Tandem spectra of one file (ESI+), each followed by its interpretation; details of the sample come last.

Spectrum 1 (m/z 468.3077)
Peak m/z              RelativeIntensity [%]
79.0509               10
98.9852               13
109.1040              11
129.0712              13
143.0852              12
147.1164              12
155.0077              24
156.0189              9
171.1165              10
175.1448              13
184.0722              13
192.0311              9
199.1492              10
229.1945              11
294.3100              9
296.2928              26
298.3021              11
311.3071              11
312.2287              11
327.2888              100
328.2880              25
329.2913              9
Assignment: Ion formula C22H47NO7P+; adduct and structure open. Class: Glycerophospholipids. Estimated probability 0.99. RT 230 s.
Peaks:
  327.2888 = C20H39O3+
  312.2287 = C14H35NO4P+
  229.1945 = C17H25+
  184.0722 = C5H15NO4P+
  171.1165 = C13H15+
  147.1164 = C11H15+
  143.0852 = C11H11+

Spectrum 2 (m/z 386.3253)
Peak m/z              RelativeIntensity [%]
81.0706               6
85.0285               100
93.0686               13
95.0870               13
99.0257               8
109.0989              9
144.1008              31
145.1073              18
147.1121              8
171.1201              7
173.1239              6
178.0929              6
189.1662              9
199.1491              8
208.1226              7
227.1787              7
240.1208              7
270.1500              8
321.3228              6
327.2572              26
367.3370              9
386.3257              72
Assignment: Ion formula C22H44NO4+; adduct and structure open. Class: Fatty Acyls. Estimated probability 0.94. RT 237 s.
Peaks:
  386.3257 = precursor
  144.1008 = C7H14NO2+
  85.0285 = C4H5O2+
  81.0706 = C6H9+

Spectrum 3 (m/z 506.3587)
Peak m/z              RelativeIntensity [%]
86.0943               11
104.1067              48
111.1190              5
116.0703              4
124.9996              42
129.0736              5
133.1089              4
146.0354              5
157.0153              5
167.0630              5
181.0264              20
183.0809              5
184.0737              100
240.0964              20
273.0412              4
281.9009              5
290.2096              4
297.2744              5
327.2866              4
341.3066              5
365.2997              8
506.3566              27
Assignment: Ion formula C26H53NO6P+; adduct and structure open. Class: Glycerophospholipids. Estimated probability 1.00. RT 241 s.
Peaks:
  506.3566 = precursor
  184.0737 = C5H15NO4P+
  183.0809 = C13H11O+
  181.0264 = C5H10O5P+
  124.9996 = C2H6O4P+
  116.0703 = C5H10NO2+
  104.1067 = C5H14NO+

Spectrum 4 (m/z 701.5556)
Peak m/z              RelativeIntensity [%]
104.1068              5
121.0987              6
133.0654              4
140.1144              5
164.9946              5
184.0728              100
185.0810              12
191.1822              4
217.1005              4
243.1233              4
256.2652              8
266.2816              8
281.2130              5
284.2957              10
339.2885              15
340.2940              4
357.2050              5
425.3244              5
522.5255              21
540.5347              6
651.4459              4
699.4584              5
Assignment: Lipid: SM 34:2;O2 (C39H77N2O6P, [M+H]+). RT 476 s.
Peaks:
  540.5347 = C34H70NO3+
  522.5255 = C34H68NO2+
  339.2885 = C21H39O3+
  284.2957 = C18H38NO+
  217.1005 = C17H13+
  184.0728 = C5H15NO4P+
  164.9946 = C4H6O5P+
  133.0654 = C9H9O+
  104.1068 = C5H14NO+

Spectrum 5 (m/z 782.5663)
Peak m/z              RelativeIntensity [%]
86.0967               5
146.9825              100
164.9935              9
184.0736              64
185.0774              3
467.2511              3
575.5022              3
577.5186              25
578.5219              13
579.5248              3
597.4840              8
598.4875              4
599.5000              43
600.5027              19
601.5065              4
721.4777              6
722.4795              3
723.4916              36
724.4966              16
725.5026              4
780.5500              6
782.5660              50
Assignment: [M+Na]+ of PC 34:1, C42H82NO8P. Estimated probability 0.93. RT 480 s.
Peaks:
  782.5660 = precursor
  723.4916 = C39H73NaO8P+ loss of C3H9N
  599.5000 = C37H68NaO4+
  577.5186 = C37H69O4+
  146.9825 = C2H5NaO4P+
  86.0967 = C5H12N+

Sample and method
Source: Mus musculus
MS platform: impact
Study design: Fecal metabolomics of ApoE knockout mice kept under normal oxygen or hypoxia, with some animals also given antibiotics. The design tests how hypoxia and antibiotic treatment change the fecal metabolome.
Genotype: ApoE knockout
Material: feces
Dataset: ApoE-Knockout Mice Hypoxia Antibiotics
Accession: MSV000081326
